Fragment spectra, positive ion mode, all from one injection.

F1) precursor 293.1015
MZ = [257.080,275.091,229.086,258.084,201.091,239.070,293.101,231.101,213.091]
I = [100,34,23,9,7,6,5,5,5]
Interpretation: Level 3: C15H16O6 | [M+H]+ | Altenuene or isomer | OC1C=C2c3cc(OC)cc(O)c3C(=O)OC2(C)CC1O. Belongs to Organoheterocyclic compounds / Benzopyrans. RT = 342 s.
Assigned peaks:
293.101 C15H17O6+ (precursor)
275.091 C15H15O5+ (H2O lost)
257.080 C15H13O4+ (2 H2O lost)
239.070 C15H11O3+ (3 H2O lost)
231.101 C14H15O3+ (CH2O3 lost)
229.086 C14H13O3+ (CH2O2 + H2O lost)
213.091 C14H13O2+ (CH4O4 lost)
201.091 C13H13O2+ (C2H4O4 lost)

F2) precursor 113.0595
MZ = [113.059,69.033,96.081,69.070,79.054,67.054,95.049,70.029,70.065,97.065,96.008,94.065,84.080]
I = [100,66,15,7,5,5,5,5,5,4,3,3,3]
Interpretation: Ion formula C6H9O2+; adduct and structure open. Confidence 1.00. RT = 318 s.
Structure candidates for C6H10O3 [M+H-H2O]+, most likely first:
(Hydroxyethyl)methacrylate, C=C(C)C(=O)OCCO: 0.39
something else: 0.61
Assigned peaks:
113.059 C6H9O2+ (precursor)
95.049 C6H7O+ (H2O lost)
69.070 C5H9+ (CO2 lost)
69.033 C4H5O+ (C2H4O lost)
67.054 C5H7+ (CH2O2 lost)

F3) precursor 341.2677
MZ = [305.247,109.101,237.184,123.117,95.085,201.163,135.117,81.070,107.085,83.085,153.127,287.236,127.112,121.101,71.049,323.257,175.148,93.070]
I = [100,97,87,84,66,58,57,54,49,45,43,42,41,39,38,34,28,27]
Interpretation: Ion formula C20H37O4+; adduct and structure open. Confidence 1.00. RT = 345 s.
Assigned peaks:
323.257 C20H35O3+ (H2O lost)
305.247 C20H33O2+ (2 H2O lost)
287.236 C20H31O+ (3 H2O lost)
237.184 C15H25O2+
175.148 C13H19+
153.127 C10H17O+
135.117 C10H15+
127.112 C8H15O+
123.117 C9H15+
121.101 C9H13+
109.101 C8H13+
107.085 C8H11+
95.085 C7H11+
93.070 C7H9+
83.085 C6H11+
81.070 C6H9+
71.049 C4H7O+

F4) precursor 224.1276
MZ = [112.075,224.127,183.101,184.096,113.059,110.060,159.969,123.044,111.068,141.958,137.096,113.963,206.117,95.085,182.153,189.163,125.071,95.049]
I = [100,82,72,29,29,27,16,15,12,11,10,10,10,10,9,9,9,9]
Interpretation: Ion formula C12H18NO3+; adduct and structure open. Confidence 0.97. RT = 325 s.
Assigned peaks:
224.127 C12H18NO3+ (precursor)
206.117 C12H16NO2+ (H2O lost)
184.096 C9H14NO3+ (C3H4 lost)
183.101 C10H15O3+ (C2H3N lost)
137.096 C9H13O+ (C3H5NO2 lost)
123.044 C7H7O2+
113.059 C6H9O2+
112.075 C6H10NO+
110.060 C6H8NO+
95.085 C7H11+
95.049 C6H7O+

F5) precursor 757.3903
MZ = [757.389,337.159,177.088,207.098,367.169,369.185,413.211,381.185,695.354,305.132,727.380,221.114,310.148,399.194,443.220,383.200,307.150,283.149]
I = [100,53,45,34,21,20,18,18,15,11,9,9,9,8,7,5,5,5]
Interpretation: Unknown. RT = 353 s

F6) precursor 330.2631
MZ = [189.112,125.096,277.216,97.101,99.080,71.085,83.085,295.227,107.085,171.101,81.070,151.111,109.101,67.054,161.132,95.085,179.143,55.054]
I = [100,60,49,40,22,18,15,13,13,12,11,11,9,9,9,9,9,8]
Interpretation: Ion formula C18H36NO4+; adduct and structure open. Class: Fatty Acyls. Confidence 1.00. RT = 334 s.
Assigned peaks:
295.227 C18H31O3+ (H2O + NH3 lost)
277.216 C18H29O2+ (2 H2O + NH3 lost)
189.112 C9H17O4+
179.143 C12H19O+
171.101 C9H15O3+
161.132 C12H17+
151.111 C10H15O+
125.096 C8H13O+
109.101 C8H13+
107.085 C8H11+
99.080 C6H11O+
97.101 C7H13+
95.085 C7H11+
83.085 C6H11+
81.070 C6H9+
71.085 C5H11+
67.054 C5H7+
55.054 C4H7+

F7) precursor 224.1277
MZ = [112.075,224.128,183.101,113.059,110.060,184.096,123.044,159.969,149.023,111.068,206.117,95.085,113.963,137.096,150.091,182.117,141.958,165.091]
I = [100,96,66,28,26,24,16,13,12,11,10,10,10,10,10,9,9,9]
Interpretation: Ion formula C12H18NO3+; adduct and structure open. Confidence 0.97. RT = 314 s.
Assigned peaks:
224.128 C12H18NO3+ (precursor)
206.117 C12H16NO2+ (H2O lost)
184.096 C9H14NO3+ (C3H4 lost)
183.101 C10H15O3+ (C2H3N lost)
182.117 C10H16NO2+ (C2H2O lost)
165.091 C10H13O2+ (C2H5NO lost)
150.091 C9H12NO+ (C3H6O2 lost)
137.096 C9H13O+ (C3H5NO2 lost)
123.044 C7H7O2+
113.059 C6H9O2+
112.075 C6H10NO+
110.060 C6H8NO+
95.085 C7H11+

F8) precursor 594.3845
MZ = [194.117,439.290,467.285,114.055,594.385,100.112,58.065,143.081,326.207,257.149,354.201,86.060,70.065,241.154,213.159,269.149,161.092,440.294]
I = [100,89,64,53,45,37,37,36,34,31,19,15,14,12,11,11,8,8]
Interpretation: Ion formula C30H52N5O7+; adduct and structure open. Class: Peptidomimetics. Confidence 1.00. RT = 345 s.
Assigned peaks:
594.385 C30H52N5O7+ (precursor)
467.285 C23H39N4O6+
439.290 C22H39N4O5+
354.201 C17H28N3O5+
326.207 C16H28N3O4+
269.149 C13H21N2O4+
257.149 C12H21N2O4+
241.154 C12H21N2O3+
213.159 C11H21N2O2+
194.117 C11H16NO2+
161.092 C6H13N2O3+
143.081 C6H11N2O2+
114.055 C5H8NO2+
100.112 C6H14N+
86.060 C4H8NO+
70.065 C4H8N+
58.065 C3H8N+

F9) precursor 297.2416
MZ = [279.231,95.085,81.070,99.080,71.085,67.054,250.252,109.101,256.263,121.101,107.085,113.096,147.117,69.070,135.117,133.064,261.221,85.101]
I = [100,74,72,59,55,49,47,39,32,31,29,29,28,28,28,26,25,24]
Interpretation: Formula only (level 4): ion C18H33O3+; adduct uncertain. RT = 345 s.
Assigned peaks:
279.231 C18H31O2+ (H2O lost)
261.221 C18H29O+ (2 H2O lost)
147.117 C11H15+
135.117 C10H15+
133.064 C9H9O+
121.101 C9H13+
113.096 C7H13O+
109.101 C8H13+
107.085 C8H11+
99.080 C6H11O+
95.085 C7H11+
85.101 C6H13+
81.070 C6H9+
71.085 C5H11+
69.070 C5H9+
67.054 C5H7+

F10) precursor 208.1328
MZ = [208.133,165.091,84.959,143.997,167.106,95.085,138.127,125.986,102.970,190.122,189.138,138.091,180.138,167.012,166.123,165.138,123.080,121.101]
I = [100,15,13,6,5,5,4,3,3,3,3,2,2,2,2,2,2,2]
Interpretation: Ion formula C12H18NO2+; adduct and structure open. This ion alone may not settle the call. Confidence 0.98. RT = 332 s.
Assigned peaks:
208.133 C12H18NO2+ (precursor)
190.122 C12H16NO+ (H2O lost)
180.138 C11H18NO+ (CO lost)
167.106 C10H15O2+ (C2H3N lost)
166.123 C10H16NO+ (C2H2O lost)
165.091 C10H13O2+ (C2H5N lost)
138.127 C9H16N+ (C3H2O2 lost)
138.091 C8H12NO+ (C4H6O lost)
123.080 C8H11O+ (C4H7NO lost)
121.101 C9H13+ (C3H5NO2 lost)
95.085 C7H11+

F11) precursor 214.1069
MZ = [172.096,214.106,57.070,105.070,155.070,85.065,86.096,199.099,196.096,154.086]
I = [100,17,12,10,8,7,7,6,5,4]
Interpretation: Ion formula C10H16NO4+; adduct and structure open. Confidence 1.00. RT = 327 s.
Assigned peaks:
214.106 C10H16NO4+ (precursor)
196.096 C10H14NO3+ (H2O lost)
172.096 C8H14NO3+ (C2H2O lost)
155.070 C8H11O3+ (C2H5NO lost)
154.086 C8H12NO2+ (C2H4O2 lost)
105.070 C8H9+
86.096 C5H12N+
85.065 C5H9O+
57.070 C4H9+

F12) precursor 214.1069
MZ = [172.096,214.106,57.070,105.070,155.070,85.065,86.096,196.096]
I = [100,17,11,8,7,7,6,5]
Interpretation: Ion formula C10H16NO4+; adduct and structure open. Confidence 1.00. RT = 343 s.
Assigned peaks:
214.106 C10H16NO4+ (precursor)
196.096 C10H14NO3+ (H2O lost)
172.096 C8H14NO3+ (C2H2O lost)
155.070 C8H11O3+ (C2H5NO lost)
105.070 C8H9+
86.096 C5H12N+
85.065 C5H9O+
57.070 C4H9+

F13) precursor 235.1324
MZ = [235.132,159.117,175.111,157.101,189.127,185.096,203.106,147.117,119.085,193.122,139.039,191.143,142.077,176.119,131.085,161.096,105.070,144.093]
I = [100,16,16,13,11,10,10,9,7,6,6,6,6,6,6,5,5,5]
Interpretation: Ion formula C14H19O3+; adduct and structure open. Class: Pyrans. Confidence 1.00. RT = 347 s.
Assigned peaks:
235.132 C14H19O3+ (precursor)
203.106 C13H15O2+ (CH4O lost)
193.122 C12H17O2+ (C2H2O lost)
191.143 C13H19O+ (CO2 lost)
189.127 C13H17O+ (CH2O2 lost)
185.096 C13H13O+ (CH6O2 lost)
176.119 C12H16O+•
175.111 C12H15O+ (C2H4O2 lost)
161.096 C11H13O+ (C3H6O2 lost)
159.117 C12H15+ (C2H4O3 lost)
157.101 C12H13+ (C2H6O3 lost)
147.117 C11H15+ (C3H4O3 lost)
144.093 C11H12+•
142.077 C11H10+•
139.039 C7H7O3+ (C7H12 lost)
131.085 C10H11+
119.085 C9H11+
105.070 C8H9+

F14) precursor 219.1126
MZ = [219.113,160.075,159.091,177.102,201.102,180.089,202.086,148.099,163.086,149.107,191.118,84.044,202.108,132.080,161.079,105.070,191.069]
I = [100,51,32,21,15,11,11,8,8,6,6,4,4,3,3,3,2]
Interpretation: Ion C12H15N2O2+, likely [M+H]+ of C12H14N2O2; structure open. Class: Indoles and derivatives. Confidence 0.80. RT = 334 s.
Assigned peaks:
219.113 C12H15N2O2+ (precursor)
202.086 C12H12NO2+ (NH3 lost)
201.102 C12H13N2O+ (H2O lost)
191.118 C11H15N2O+ (CO lost)
180.089 C9H12N2O2+•
177.102 C10H13N2O+ (C2H2O lost)
163.086 C9H11N2O+ (C3H4O lost)
160.075 C10H10NO+ (C2H5NO lost)
159.091 C10H11N2+ (C2H4O2 lost)
149.107 C9H13N2+ (C3H2O2 lost)
148.099 C9H12N2+•
132.080 C9H10N+ (C3H5NO2 lost)
105.070 C8H9+
84.044 C4H6NO+

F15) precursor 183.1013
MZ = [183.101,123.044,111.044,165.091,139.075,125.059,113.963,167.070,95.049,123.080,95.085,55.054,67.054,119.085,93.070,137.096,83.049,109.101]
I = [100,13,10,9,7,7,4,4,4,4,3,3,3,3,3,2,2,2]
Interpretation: Ion formula C10H15O3+; adduct and structure open. Confidence 1.00. RT = 314 s.
Assigned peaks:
183.101 C10H15O3+ (precursor)
167.070 C9H11O3+ (CH4 lost)
165.091 C10H13O2+ (H2O lost)
139.075 C8H11O2+ (C2H4O lost)
137.096 C9H13O+ (CH2O2 lost)
125.059 C7H9O2+ (C3H6O lost)
123.080 C8H11O+ (C2H4O2 lost)
123.044 C7H7O2+ (C3H8O lost)
119.085 C9H11+ (CH2O2 + H2O lost)
111.044 C6H7O2+ (C4H8O lost)
109.101 C8H13+ (C2H2O3 lost)
95.085 C7H11+ (C3H4O3 lost)
95.049 C6H7O+ (C4H8O2 lost)
93.070 C7H9+ (C3H6O3 lost)
83.049 C5H7O+
67.054 C5H7+
55.054 C4H7+

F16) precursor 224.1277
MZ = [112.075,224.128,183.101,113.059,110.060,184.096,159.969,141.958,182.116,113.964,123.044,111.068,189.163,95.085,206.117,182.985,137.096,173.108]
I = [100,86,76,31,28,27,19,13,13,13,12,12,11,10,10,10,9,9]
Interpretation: Ion formula C12H18NO3+; adduct and structure open. Confidence 0.97. RT = 342 s.
Assigned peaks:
224.128 C12H18NO3+ (precursor)
206.117 C12H16NO2+ (H2O lost)
184.096 C9H14NO3+ (C3H4 lost)
183.101 C10H15O3+ (C2H3N lost)
137.096 C9H13O+ (C3H5NO2 lost)
123.044 C7H7O2+
113.059 C6H9O2+
112.075 C6H10NO+
110.060 C6H8NO+
95.085 C7H11+

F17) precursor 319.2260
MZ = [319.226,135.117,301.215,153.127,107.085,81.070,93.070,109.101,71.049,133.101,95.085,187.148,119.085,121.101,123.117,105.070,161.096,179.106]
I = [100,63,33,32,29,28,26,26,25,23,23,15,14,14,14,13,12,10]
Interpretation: Ion formula C20H31O3+; adduct and structure open. Confidence 1.00. RT = 320 s.
Assigned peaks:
319.226 C20H31O3+ (precursor)
301.215 C20H29O2+ (H2O lost)
187.148 C14H19+
179.106 C11H15O2+
161.096 C11H13O+
153.127 C10H17O+
135.117 C10H15+
133.101 C10H13+
123.117 C9H15+
121.101 C9H13+
119.085 C9H11+
109.101 C8H13+
107.085 C8H11+
105.070 C8H9+
95.085 C7H11+
93.070 C7H9+
81.070 C6H9+
71.049 C4H7O+

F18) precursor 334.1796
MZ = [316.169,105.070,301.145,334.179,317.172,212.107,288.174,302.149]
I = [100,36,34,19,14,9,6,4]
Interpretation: Ion C22H24NO2+, likely [M+H]+ of C22H23NO2; structure open. Confidence 0.89. RT = 348 s.
Assigned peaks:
334.179 C22H24NO2+ (precursor)
316.169 C22H22NO+ (H2O lost)
301.145 C21H19NO+•
288.174 C21H22N+ (CH2O2 lost)
212.107 C14H14NO+
105.070 C8H9+

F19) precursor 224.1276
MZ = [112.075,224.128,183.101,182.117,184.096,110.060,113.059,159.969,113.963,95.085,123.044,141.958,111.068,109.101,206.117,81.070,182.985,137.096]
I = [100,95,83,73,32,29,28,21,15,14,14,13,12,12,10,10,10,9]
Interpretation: Ion formula C12H18NO3+; adduct and structure open. Confidence 0.97. RT = 352 s.
Assigned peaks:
224.128 C12H18NO3+ (precursor)
206.117 C12H16NO2+ (H2O lost)
184.096 C9H14NO3+ (C3H4 lost)
183.101 C10H15O3+ (C2H3N lost)
182.117 C10H16NO2+ (C2H2O lost)
137.096 C9H13O+ (C3H5NO2 lost)
123.044 C7H7O2+
113.059 C6H9O2+
112.075 C6H10NO+
110.060 C6H8NO+
109.101 C8H13+
95.085 C7H11+
81.070 C6H9+

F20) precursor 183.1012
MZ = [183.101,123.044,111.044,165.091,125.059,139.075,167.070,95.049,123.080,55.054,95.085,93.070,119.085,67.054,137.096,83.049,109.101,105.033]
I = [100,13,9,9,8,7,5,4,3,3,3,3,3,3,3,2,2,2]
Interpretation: Ion C10H15O3+, likely [M+H]+ of C10H14O3; structure open. Confidence 0.87. RT = 346 s.
Assigned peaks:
183.101 C10H15O3+ (precursor)
167.070 C9H11O3+ (CH4 lost)
165.091 C10H13O2+ (H2O lost)
139.075 C8H11O2+ (C2H4O lost)
137.096 C9H13O+ (CH2O2 lost)
125.059 C7H9O2+ (C3H6O lost)
123.080 C8H11O+ (C2H4O2 lost)
123.044 C7H7O2+ (C3H8O lost)
119.085 C9H11+ (CH2O2 + H2O lost)
111.044 C6H7O2+ (C4H8O lost)
109.101 C8H13+ (C2H2O3 lost)
105.033 C7H5O+ (C3H10O2 lost)
95.085 C7H11+ (C3H4O3 lost)
95.049 C6H7O+ (C4H8O2 lost)
93.070 C7H9+ (C3H6O3 lost)
83.049 C5H7O+
67.054 C5H7+
55.054 C4H7+

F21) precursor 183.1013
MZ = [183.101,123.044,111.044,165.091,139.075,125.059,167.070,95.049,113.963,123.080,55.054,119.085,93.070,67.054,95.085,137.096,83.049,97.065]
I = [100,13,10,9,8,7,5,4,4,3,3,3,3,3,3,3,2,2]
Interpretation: Ion formula C10H15O3+; adduct and structure open. Confidence 1.00. RT = 324 s.
Assigned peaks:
183.101 C10H15O3+ (precursor)
167.070 C9H11O3+ (CH4 lost)
165.091 C10H13O2+ (H2O lost)
139.075 C8H11O2+ (C2H4O lost)
137.096 C9H13O+ (CH2O2 lost)
125.059 C7H9O2+ (C3H6O lost)
123.080 C8H11O+ (C2H4O2 lost)
123.044 C7H7O2+ (C3H8O lost)
119.085 C9H11+ (CH2O2 + H2O lost)
111.044 C6H7O2+ (C4H8O lost)
97.065 C6H9O+ (C4H6O2 lost)
95.085 C7H11+ (C3H4O3 lost)
95.049 C6H7O+ (C4H8O2 lost)
93.070 C7H9+ (C3H6O3 lost)
83.049 C5H7O+
67.054 C5H7+
55.054 C4H7+

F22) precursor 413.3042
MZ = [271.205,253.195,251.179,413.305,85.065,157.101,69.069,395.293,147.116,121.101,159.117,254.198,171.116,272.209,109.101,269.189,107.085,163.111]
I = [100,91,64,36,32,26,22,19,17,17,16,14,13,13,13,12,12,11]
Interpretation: Ion formula C27H41O3+; adduct and structure open. Class: Steroids and steroid derivatives. Confidence 0.99. RT = 320 s.
Assigned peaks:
413.305 C27H41O3+ (precursor)
395.293 C27H39O2+ (H2O lost)
271.205 C19H27O+
269.189 C19H25O+
253.195 C19H25+
251.179 C19H23+
171.116 C13H15+
163.111 C11H15O+
159.117 C12H15+
157.101 C12H13+
147.116 C11H15+
121.101 C9H13+
109.101 C8H13+
107.085 C8H11+
85.065 C5H9O+
69.069 C5H9+

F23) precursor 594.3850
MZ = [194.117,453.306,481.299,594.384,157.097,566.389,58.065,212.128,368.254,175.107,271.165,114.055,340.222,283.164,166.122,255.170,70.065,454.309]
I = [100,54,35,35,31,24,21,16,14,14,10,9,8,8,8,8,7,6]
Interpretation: Ion C30H52N5O7+, likely [M+H]+ of C30H51N5O7; structure open. Class: Peptidomimetics. Confidence 1.00. RT = 324 s.
Structure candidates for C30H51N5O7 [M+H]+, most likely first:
Destruxin B, CCC(C)C1N=C(O)C2CCCN2C(=O)C(CC(C)C)OC(=O)CCN=C(O)C(C)N(C)C(=O)C(C(C)C)N(C)C1=O: 0.11
Bursaphelocide-B, CCC(C)C1N=C(O)C2CCCN2C(=O)C(C(C)CC)OC(=O)CCN=C(O)C(C)N(C)C(=O)C(C(C)C)N(C)C1=O: 0.04
something else: 0.85
Assigned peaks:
594.384 C30H52N5O7+ (precursor)
566.389 C29H52N5O6+ (CO lost)
453.306 C23H41N4O5+
368.254 C19H34N3O4+
340.222 C17H30N3O4+
283.164 C14H23N2O4+
271.165 C13H23N2O4+
255.170 C13H23N2O3+
212.128 C11H18NO3+
194.117 C11H16NO2+
175.107 C7H15N2O3+
166.122 C10H16NO+
157.097 C7H13N2O2+
114.055 C5H8NO2+
70.065 C4H8N+
58.065 C3H8N+

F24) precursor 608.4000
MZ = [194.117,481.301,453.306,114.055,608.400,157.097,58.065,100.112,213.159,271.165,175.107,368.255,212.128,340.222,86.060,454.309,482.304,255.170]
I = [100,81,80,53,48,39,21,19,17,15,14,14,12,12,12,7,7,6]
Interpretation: Ion formula C31H54N5O7+; adduct and structure open. Class: Peptidomimetics. Confidence 1.00. RT = 346 s.
Assigned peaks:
608.400 C31H54N5O7+ (precursor)
481.301 C24H41N4O6+
453.306 C23H41N4O5+
368.255 C19H34N3O4+
340.222 C17H30N3O4+
271.165 C13H23N2O4+
255.170 C13H23N2O3+
213.159 C11H21N2O2+
212.128 C11H18NO3+
194.117 C11H16NO2+
175.107 C7H15N2O3+
157.097 C7H13N2O2+
114.055 C5H8NO2+
100.112 C6H14N+
86.060 C4H8NO+
58.065 C3H8N+

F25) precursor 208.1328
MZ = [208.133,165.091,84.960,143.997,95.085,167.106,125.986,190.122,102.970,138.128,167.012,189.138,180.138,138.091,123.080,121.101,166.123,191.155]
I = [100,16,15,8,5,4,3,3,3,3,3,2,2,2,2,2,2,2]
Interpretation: Ion formula C12H18NO2+; adduct and structure open. This ion alone may not settle the call. Confidence 0.98. RT = 343 s.
Assigned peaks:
208.133 C12H18NO2+ (precursor)
190.122 C12H16NO+ (H2O lost)
180.138 C11H18NO+ (CO lost)
167.106 C10H15O2+ (C2H3N lost)
166.123 C10H16NO+ (C2H2O lost)
165.091 C10H13O2+ (C2H5N lost)
138.128 C9H16N+ (C3H2O2 lost)
138.091 C8H12NO+ (C4H6O lost)
123.080 C8H11O+ (C4H7NO lost)
121.101 C9H13+ (C3H5NO2 lost)
95.085 C7H11+

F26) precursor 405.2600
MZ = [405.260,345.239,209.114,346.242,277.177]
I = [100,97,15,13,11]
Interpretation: Ion C22H38NaO5+, likely [M+Na]+ of C22H38O5; structure open. Class: Prenol lipids. Confidence 0.98. RT = 320 s.
Assigned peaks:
405.260 C22H38NaO5+ (precursor)
345.239 C20H34NaO3+ (C2H4O2 lost)
277.177 C15H26NaO3+
209.114 C10H18NaO3+

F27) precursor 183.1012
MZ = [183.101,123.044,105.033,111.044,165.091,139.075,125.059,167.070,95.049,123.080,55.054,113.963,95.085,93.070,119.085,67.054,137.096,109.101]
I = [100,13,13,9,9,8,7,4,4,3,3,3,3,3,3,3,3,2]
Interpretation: Ion formula C10H15O3+; adduct and structure open. Confidence 1.00. RT = 335 s.
Assigned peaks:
183.101 C10H15O3+ (precursor)
167.070 C9H11O3+ (CH4 lost)
165.091 C10H13O2+ (H2O lost)
139.075 C8H11O2+ (C2H4O lost)
137.096 C9H13O+ (CH2O2 lost)
125.059 C7H9O2+ (C3H6O lost)
123.080 C8H11O+ (C2H4O2 lost)
123.044 C7H7O2+ (C3H8O lost)
119.085 C9H11+ (CH2O2 + H2O lost)
111.044 C6H7O2+ (C4H8O lost)
109.101 C8H13+ (C2H2O3 lost)
105.033 C7H5O+ (C3H10O2 lost)
95.085 C7H11+ (C3H4O3 lost)
95.049 C6H7O+ (C4H8O2 lost)
93.070 C7H9+ (C3H6O3 lost)
67.054 C5H7+
55.054 C4H7+

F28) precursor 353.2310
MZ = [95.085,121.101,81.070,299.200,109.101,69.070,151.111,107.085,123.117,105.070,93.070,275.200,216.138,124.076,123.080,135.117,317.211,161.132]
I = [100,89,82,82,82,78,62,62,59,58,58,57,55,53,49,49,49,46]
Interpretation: Unassigned. RT = 339 s

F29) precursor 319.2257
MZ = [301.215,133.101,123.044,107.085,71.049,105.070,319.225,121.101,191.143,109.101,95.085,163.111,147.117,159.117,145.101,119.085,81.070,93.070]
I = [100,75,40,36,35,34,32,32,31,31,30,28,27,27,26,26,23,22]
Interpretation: Ion formula C20H31O3+; adduct and structure open. Confidence 1.00. RT = 351 s.
Assigned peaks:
319.225 C20H31O3+ (precursor)
301.215 C20H29O2+ (H2O lost)
191.143 C13H19O+
163.111 C11H15O+
159.117 C12H15+
147.117 C11H15+
145.101 C11H13+
133.101 C10H13+
123.044 C7H7O2+
121.101 C9H13+
119.085 C9H11+
109.101 C8H13+
107.085 C8H11+
105.070 C8H9+
95.085 C7H11+
93.070 C7H9+
81.070 C6H9+
71.049 C4H7O+

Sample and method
Sample origin: Alternaria
Mass spectrometer: Q Exactive
Preparation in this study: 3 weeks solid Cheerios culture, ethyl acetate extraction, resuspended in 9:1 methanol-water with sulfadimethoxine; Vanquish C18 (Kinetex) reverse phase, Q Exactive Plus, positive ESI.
Extract: ethyl acetate
Method: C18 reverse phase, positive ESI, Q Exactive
Material: fungal culture extract
Time: 3 weeks
Title: Chemical and Genetic Fungal Diversity
